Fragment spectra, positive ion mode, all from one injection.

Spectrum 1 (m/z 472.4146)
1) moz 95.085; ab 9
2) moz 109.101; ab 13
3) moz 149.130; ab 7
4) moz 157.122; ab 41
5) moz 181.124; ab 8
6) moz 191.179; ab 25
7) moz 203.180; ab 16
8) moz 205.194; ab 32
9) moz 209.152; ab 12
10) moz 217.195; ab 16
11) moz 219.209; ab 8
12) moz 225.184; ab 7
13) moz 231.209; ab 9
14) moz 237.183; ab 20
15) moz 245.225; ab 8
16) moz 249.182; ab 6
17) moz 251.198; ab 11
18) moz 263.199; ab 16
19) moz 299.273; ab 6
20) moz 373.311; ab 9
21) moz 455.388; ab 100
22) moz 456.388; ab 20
Tentative composition C31H54NO2+. (p = 0.52). Retention 17.8 min.
Fragment ions: 455.388: C31H51O2+ | 299.273: C22H35+ | 263.199: C17H27O2+ | 245.225: C18H29+ | 237.183: C15H25O2+ | 231.209: C17H27+ | 225.184: C14H25O2+ | 219.209: C16H27+ | 217.195: C16H25+ | 209.152: C13H21O2+ | 205.194: C15H25+ | 191.179: C14H23+ | 157.122: C9H17O2+ | 109.101: C8H13+ | 95.085: C7H11+

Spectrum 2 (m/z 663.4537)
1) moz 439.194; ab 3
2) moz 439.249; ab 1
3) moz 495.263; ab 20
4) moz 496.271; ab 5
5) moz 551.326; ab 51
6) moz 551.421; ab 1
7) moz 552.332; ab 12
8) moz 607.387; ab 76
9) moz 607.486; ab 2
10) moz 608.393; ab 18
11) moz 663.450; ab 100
[M+H]+ of C42H63O4P. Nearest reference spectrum Tris(2,4-di-tert-butylphenyl)phosphate, CC(C)(C)c1ccc(OP(=O)(Oc2ccc(C(C)(C)C)cc2C(C)(C)C)Oc2ccc(C(C)(C)C)cc2C(C)(C)C)c(C(C)(C)C)c1; the fit is partial, so an isomer is as likely. Compound class: Organic acids and derivatives > Organic phosphoric acids and derivatives. Retention 19.5 min.
Fragment ions: 663.450: precursor | 607.387: C38H56O4P+ | 551.326: C34H48O4P+ | 495.263: C30H40O4P+

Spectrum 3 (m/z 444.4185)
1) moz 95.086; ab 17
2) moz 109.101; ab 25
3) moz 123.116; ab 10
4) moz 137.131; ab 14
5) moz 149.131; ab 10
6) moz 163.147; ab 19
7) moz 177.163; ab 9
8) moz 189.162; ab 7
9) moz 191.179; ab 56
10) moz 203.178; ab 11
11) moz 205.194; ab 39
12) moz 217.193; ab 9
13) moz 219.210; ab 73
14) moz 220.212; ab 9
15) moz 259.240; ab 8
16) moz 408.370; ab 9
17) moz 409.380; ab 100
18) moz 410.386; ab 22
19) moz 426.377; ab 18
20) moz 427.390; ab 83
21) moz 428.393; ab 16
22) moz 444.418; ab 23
Ion C30H54NO+, likely [M+NH4]+ of C30H50O; structure open. (p = 0.74). Retention 17.2 min.
Fragment ions: 444.418: precursor | 427.390: C30H51O+ | 409.380: C30H49+ | 259.240: C19H31+ | 219.210: C16H27+ | 217.193: C16H25+ | 205.194: C15H25+ | 203.178: C15H23+ | 191.179: C14H23+ | 177.163: C13H21+ | 163.147: C12H19+ | 137.131: C10H17+ | 123.116: C9H15+ | 109.101: C8H13+ | 95.086: C7H11+
Structure candidates for C30H50O [M+NH4]+, most likely first: beta-amyrin, CC1(C)CCC2(C)CCC3(C)C(=CCC4C5(C)CCC(O)C(C)(C)C5CCC43C)C2C1, p=0.22 | CC(C)C1=C2CCC3(C)C(CCC4C5(C)CCC(O)C(C)(C)C5CCC43C)C2(C)CC1, p=0.04 | other, p=0.74

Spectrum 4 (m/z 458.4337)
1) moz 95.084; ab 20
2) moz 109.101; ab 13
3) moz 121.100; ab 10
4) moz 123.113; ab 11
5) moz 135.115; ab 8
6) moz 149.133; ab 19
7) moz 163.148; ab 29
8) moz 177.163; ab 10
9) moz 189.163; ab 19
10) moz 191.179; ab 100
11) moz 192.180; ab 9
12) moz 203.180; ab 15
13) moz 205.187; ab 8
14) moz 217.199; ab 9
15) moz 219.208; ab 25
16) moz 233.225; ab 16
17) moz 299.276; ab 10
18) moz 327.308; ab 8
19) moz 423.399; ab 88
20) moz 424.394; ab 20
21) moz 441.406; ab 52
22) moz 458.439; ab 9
Ion formula C31H56NO+; adduct and structure open. (p = 0.98). Retention 18.6 min.
Fragment ions: 441.406: C31H53O+ | 424.394: C30H50N+ | 423.399: C31H51+ | 233.225: C17H29+ | 219.208: C16H27+ | 191.179: C14H23+ | 189.163: C14H21+ | 177.163: C13H21+ | 163.148: C12H19+ | 135.115: C10H15+ | 109.101: C8H13+ | 95.084: C7H11+

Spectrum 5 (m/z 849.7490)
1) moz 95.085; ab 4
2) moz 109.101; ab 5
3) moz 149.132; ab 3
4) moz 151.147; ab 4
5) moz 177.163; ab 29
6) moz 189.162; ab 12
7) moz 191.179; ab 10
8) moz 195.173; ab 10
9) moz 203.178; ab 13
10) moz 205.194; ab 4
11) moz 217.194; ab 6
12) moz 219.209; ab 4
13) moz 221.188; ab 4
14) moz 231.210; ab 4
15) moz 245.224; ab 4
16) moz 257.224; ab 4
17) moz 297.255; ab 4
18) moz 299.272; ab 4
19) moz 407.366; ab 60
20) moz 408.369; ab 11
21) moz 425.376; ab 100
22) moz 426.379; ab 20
No annotation. Retention 17.2 min.

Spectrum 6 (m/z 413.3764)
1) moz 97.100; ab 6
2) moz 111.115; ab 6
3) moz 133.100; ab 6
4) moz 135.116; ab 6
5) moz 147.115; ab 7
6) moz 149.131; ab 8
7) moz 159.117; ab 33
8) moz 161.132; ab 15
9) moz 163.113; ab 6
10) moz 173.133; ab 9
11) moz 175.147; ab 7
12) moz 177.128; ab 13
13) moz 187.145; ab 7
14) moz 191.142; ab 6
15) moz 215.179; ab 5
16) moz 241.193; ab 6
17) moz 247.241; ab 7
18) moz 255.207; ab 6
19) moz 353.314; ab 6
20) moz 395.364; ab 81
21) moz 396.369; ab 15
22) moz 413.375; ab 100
Ion formula C29H49O+; adduct and structure open. Class: Steroids and steroid derivatives. (p = 0.99). Retention 14.5 min.
Fragment ions: 413.375: precursor | 395.364: C29H47+ | 247.241: C18H31+ | 241.193: C18H25+ | 215.179: C16H23+ | 191.142: C13H19O+ | 177.128: C12H17O+ | 175.147: C13H19+ | 173.133: C13H17+ | 159.117: C12H15+ | 147.115: C11H15+ | 135.116: C10H15+ | 111.115: C8H15+ | 97.100: C7H13+

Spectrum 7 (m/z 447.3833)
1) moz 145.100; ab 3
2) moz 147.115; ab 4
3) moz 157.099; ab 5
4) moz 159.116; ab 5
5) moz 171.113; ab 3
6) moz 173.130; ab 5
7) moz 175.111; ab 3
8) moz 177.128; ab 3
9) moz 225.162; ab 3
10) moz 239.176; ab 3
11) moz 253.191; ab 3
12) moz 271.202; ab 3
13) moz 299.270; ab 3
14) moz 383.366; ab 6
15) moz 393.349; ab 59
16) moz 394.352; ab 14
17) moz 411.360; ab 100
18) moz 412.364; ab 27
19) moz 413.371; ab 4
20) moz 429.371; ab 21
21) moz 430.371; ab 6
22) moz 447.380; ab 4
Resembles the [M+H]+ spectrum of cholestan-6-oxo-3,5-diol (LMST01010126) (CC(C)CCCC(C)C1CCC2C3CC(=O)C4(O)CC(O)CCC4(C)C3CCC12C, m/z 419.3520); the precursor differs by +C2H4. So [M+H]+ of C29H50O3. The link is tentative. Retention 14.9 min.
Fragment ions: 447.380: precursor | 429.371: C29H49O2+ | 411.360: C29H47O+ | 393.349: C29H45+ | 383.366: C28H47+ | 175.111: C12H15O+ | 159.116: C12H15+ | 157.099: C12H13+ | 147.115: C11H15+ | 145.100: C11H13+

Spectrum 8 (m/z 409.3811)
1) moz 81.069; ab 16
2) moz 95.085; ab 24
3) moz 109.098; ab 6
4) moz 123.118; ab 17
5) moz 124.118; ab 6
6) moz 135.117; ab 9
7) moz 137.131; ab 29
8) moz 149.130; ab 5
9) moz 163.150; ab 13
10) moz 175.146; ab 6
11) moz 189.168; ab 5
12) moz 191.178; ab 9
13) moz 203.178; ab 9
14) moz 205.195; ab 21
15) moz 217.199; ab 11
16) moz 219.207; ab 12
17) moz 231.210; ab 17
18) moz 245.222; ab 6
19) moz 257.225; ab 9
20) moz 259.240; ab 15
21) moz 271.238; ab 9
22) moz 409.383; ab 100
Ion formula C30H49+; adduct and structure open. (p = 1.00). Retention 20.0 min.
Fragment ions: 409.383: precursor | 259.240: C19H31+ | 257.225: C19H29+ | 231.210: C17H27+ | 205.195: C15H25+ | 203.178: C15H23+ | 191.178: C14H23+ | 137.131: C10H17+ | 135.117: C10H15+ | 95.085: C7H11+ | 81.069: C6H9+

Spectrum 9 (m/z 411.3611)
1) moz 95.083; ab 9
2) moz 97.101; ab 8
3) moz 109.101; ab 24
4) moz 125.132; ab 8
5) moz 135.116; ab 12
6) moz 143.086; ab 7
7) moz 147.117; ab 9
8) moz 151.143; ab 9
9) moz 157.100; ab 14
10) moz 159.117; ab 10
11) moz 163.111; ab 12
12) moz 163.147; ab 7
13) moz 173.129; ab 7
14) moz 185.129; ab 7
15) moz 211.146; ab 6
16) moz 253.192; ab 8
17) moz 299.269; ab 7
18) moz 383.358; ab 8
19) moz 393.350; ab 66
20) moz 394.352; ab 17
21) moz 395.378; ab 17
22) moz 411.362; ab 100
Ion formula C29H47O+; adduct and structure open. Class: Steroids and steroid derivatives. (p = 0.97). Retention 17.4 min.
Fragment ions: 411.362: precursor | 393.350: C29H45+ | 253.192: C19H25+ | 163.147: C12H19+ | 163.111: C11H15O+ | 159.117: C12H15+ | 157.100: C12H13+ | 147.117: C11H15+ | 135.116: C10H15+ | 125.132: C9H17+ | 109.101: C8H13+ | 97.101: C7H13+
Structure candidates for C29H46O [M+H]+, most likely first: 4alpha-methyl-5alpha-ergosta-8,14,24(28)-trien-3beta-ol, C=C(CCC(C)C1CC=C2C3=C(CCC21C)C1(C)CCC(O)C(C)C1CC3)C(C)C, p=0.10 | C=C1CC(=C)C(O)CC1=CC=C1CCCC2(C)C1CCC2C(C)CCCC(C)(C)C, p=0.09 | CCC(C=CC(C)C1CCC2C3CC=C4CC(=O)CCC4(C)C3CCC12C)C(C)C, p=0.04 | alpha-Spinasterone, CCC(C=CC(C)C1CCC2C3=CCC4CC(=O)CCC4(C)C3CCC21C)C(C)C, p=0.04 | other, p=0.73

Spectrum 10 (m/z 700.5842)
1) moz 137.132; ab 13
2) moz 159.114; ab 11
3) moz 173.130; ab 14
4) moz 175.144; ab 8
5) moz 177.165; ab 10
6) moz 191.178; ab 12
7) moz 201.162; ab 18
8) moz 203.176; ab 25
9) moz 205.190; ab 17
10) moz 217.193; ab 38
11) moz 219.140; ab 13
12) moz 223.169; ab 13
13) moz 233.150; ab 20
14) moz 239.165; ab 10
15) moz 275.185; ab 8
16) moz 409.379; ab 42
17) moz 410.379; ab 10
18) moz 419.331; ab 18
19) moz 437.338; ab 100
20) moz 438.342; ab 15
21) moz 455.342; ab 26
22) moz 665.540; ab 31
Unknown. Retention 19.3 min.

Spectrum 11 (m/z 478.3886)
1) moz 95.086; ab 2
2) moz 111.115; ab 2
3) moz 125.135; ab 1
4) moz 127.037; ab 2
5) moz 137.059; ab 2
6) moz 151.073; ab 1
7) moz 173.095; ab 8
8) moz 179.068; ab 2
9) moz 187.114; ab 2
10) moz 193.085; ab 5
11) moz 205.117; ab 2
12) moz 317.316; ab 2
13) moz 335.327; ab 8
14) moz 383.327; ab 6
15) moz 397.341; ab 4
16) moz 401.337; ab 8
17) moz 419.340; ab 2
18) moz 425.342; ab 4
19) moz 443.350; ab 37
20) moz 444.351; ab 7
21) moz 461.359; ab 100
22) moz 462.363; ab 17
Ion C29H52NO4+, likely [M+NH4]+ of C29H48O4; structure open. (p = 0.97). Retention 15.3 min.
Fragment ions: 461.359: C29H49O4+ | 443.350: C29H47O3+ | 401.337: C27H45O2+ | 335.327: C23H43O+ | 193.085: C11H13O3+ | 173.095: C12H13O+

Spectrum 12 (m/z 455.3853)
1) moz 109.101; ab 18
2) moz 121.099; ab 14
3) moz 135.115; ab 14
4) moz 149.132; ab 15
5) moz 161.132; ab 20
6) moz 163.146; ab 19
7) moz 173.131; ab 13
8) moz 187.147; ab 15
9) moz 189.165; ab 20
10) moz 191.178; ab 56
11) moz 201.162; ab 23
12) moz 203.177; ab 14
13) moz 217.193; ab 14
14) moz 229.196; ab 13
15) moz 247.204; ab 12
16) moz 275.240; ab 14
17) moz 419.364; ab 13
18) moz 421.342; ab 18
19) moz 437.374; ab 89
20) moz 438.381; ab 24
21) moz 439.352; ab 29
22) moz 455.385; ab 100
Ion formula C31H51O2+; adduct and structure open. (p = 0.99). Retention 14.9 min.
Fragment ions: 455.385: precursor | 438.381: C31H50O+• | 437.374: C31H49O+ | 421.342: C30H45O+ | 419.364: C31H47+ | 247.204: C17H27O+ | 217.193: C16H25+ | 191.178: C14H23+ | 187.147: C14H19+ | 109.101: C8H13+

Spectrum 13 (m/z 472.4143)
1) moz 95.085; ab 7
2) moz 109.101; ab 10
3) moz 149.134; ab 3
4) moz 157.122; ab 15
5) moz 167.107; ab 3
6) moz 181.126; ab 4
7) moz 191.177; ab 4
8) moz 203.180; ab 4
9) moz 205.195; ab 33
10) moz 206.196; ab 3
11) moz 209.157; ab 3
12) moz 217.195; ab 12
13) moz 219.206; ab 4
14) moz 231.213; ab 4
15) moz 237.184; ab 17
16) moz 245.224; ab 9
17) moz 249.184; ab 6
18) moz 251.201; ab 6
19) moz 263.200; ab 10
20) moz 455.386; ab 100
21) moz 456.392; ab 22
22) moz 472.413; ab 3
Tentative composition C31H54NO2+. (p = 0.52). Retention 18.2 min.
Fragment ions: 472.413: precursor | 455.386: C31H51O2+ | 263.200: C17H27O2+ | 249.184: C16H25O2+ | 245.224: C18H29+ | 237.184: C15H25O2+ | 217.195: C16H25+ | 205.195: C15H25+ | 157.122: C9H17O2+ | 109.101: C8H13+ | 95.085: C7H11+

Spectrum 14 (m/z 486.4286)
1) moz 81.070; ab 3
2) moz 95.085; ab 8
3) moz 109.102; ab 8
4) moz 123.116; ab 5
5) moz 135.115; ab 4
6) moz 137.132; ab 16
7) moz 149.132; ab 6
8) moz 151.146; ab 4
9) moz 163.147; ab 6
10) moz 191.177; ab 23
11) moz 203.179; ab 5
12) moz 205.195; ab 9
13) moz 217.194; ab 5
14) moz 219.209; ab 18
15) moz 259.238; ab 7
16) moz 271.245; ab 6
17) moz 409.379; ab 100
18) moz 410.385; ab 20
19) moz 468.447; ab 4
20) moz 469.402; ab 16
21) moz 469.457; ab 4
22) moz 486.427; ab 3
Ion C32H56NO2+, likely [M+NH4]+ of C32H52O2; structure open. Class: Prenol lipids. (p = 0.93). Retention 18.8 min.
Fragment ions: 486.427: precursor | 469.402: C32H53O2+ | 409.379: C30H49+ | 219.209: C16H27+ | 217.194: C16H25+ | 205.195: C15H25+ | 203.179: C15H23+ | 163.147: C12H19+ | 137.132: C10H17+ | 123.116: C9H15+ | 95.085: C7H11+
Structure candidates for C32H52O2 [M+NH4]+, most likely first: lupeol acetate, C=C(C)C1CCC2(C)CCC3(C)C(CCC4C5(C)CCC(OC(C)=O)C(C)(C)C5CCC43C)C12, p=0.19 | taraxasterol acetate, C=C1CCC2(C)CCC3(C)C(CCC4C5(C)CCC(OC(C)=O)C(C)(C)C5CCC43C)C2C1C, p=0.12 | Germanicol acetate, CC(=O)OC1CCC2(C)C(CCC3(C)C2CCC2C4=CC(C)(C)CCC4(C)CCC23C)C1(C)C, p=0.09 | other, p=0.60

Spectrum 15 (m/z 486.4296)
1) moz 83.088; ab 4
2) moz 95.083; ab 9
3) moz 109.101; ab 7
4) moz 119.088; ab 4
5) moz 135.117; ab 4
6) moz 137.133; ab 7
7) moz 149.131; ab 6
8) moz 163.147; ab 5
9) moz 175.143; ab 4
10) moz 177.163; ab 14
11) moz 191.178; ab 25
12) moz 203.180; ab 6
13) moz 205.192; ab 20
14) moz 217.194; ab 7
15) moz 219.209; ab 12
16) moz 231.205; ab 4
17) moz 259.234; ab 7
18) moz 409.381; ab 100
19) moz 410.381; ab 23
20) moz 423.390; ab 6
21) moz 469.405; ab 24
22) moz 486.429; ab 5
Ion C32H56NO2+, likely [M+NH4]+ of C32H52O2; structure open. Class: Prenol lipids. (p = 0.92). Retention 19.4 min.
Fragment ions: 486.429: precursor | 409.381: C30H49+ | 219.209: C16H27+ | 217.194: C16H25+ | 203.180: C15H23+ | 191.178: C14H23+ | 177.163: C13H21+ | 163.147: C12H19+ | 135.117: C10H15+ | 109.101: C8H13+
Structure candidates for C32H52O2 [M+NH4]+, most likely first: lupeol acetate, C=C(C)C1CCC2(C)CCC3(C)C(CCC4C5(C)CCC(OC(C)=O)C(C)(C)C5CCC43C)C12, p=0.18 | taraxasterol acetate, C=C1CCC2(C)CCC3(C)C(CCC4C5(C)CCC(OC(C)=O)C(C)(C)C5CCC43C)C2C1C, p=0.12 | Germanicol acetate, CC(=O)OC1CCC2(C)C(CCC3(C)C2CCC2C4=CC(C)(C)CCC4(C)CCC23C)C1(C)C, p=0.09 | other, p=0.61

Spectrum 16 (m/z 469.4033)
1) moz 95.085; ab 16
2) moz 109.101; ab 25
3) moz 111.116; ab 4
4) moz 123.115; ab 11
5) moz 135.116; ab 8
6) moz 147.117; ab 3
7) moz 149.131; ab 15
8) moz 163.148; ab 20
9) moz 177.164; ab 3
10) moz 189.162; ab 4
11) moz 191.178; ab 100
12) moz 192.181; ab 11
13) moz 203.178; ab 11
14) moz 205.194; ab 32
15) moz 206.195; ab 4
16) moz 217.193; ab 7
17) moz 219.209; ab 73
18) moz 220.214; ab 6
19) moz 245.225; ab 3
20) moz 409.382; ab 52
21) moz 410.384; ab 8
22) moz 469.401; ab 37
Ion formula C32H53O2+; adduct and structure open. Class: Prenol lipids. (p = 0.99). Retention 18.8 min.
Fragment ions: 469.401: precursor | 409.382: C30H49+ | 219.209: C16H27+ | 217.193: C16H25+ | 205.194: C15H25+ | 203.178: C15H23+ | 191.178: C14H23+ | 189.162: C14H21+ | 163.148: C12H19+ | 135.116: C10H15+ | 123.115: C9H15+ | 109.101: C8H13+ | 95.085: C7H11+

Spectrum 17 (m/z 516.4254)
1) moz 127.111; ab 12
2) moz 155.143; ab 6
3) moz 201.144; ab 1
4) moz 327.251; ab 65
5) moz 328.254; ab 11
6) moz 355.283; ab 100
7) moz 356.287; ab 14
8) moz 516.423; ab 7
Ion C29H58NO6+, likely [M+NH4]+ of C29H54O6; structure open. Class: Glycerolipids. (p = 0.99). Retention 17.2 min.
Fragment ions: 516.423: precursor | 355.283: C21H39O4+ | 327.251: C19H35O4+ | 155.143: C10H19O+ | 127.111: C8H15O+

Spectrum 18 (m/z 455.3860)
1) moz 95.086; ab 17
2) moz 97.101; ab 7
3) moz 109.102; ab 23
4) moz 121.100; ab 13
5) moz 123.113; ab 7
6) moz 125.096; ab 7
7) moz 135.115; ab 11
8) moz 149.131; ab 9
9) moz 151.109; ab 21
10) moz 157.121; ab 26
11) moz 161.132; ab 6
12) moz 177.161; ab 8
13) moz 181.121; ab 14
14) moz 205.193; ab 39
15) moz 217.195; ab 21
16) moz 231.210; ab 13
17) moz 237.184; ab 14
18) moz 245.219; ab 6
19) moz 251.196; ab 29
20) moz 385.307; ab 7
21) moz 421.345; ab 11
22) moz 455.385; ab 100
Ion formula C31H51O2+; adduct and structure open. (p = 1.00). Retention 16.6 min.
Fragment ions: 455.385: precursor | 421.345: C30H45O+ | 385.307: C26H41O2+ | 237.184: C15H25O2+ | 231.210: C17H27+ | 217.195: C16H25+ | 205.193: C15H25+ | 181.121: C11H17O2+ | 157.121: C9H17O2+ | 125.096: C8H13O+ | 109.102: C8H13+ | 97.101: C7H13+

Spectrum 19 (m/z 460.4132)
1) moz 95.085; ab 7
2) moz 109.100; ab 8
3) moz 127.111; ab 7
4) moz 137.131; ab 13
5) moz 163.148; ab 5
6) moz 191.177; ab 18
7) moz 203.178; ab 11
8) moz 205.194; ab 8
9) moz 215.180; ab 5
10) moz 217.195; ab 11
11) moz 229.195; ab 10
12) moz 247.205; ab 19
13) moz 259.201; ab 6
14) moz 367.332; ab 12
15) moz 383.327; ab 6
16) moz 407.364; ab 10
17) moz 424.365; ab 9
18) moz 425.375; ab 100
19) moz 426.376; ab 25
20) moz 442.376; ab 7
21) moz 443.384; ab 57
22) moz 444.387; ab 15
Ion C30H54NO2+, likely [M+NH4]+ of C30H50O2; structure open. (p = 0.96). Retention 14.3 min.
Fragment ions: 443.384: C30H51O2+ | 425.375: C30H49O+ | 407.364: C30H47+ | 383.327: C27H43O+ | 247.205: C17H27O+ | 229.195: C17H25+ | 217.195: C16H25+ | 205.194: C15H25+ | 203.178: C15H23+ | 163.148: C12H19+ | 137.131: C10H17+ | 127.111: C8H15O+ | 95.085: C7H11+

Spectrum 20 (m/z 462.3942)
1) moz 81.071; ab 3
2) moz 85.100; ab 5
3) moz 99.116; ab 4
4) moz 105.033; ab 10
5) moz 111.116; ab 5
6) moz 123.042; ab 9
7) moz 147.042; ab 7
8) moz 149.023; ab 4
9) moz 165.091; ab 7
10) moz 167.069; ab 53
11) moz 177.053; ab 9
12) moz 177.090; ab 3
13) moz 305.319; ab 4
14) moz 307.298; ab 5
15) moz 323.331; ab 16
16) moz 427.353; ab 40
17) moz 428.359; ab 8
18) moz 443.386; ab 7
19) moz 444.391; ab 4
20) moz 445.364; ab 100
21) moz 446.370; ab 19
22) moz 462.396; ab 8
Tentative composition C29H52NO3+. (p = 0.88). Retention 17.0 min.
Fragment ions: 462.396: precursor | 445.364: C29H49O3+ | 427.353: C29H47O2+ | 323.331: C22H43O+ | 307.298: C21H39O+ | 305.319: C22H41+ | 177.053: C10H9O3+ | 167.069: C9H11O3+ | 111.116: C8H15+ | 105.033: C7H5O+ | 85.100: C6H13+

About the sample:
Sample origin: Euphorbia myrsinites
Instrument: Maxis II q-TOF
Preparation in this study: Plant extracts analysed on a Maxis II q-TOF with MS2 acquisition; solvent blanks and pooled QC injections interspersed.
Title: Various plant parts
Keywords: Euphorbia, LC-MS
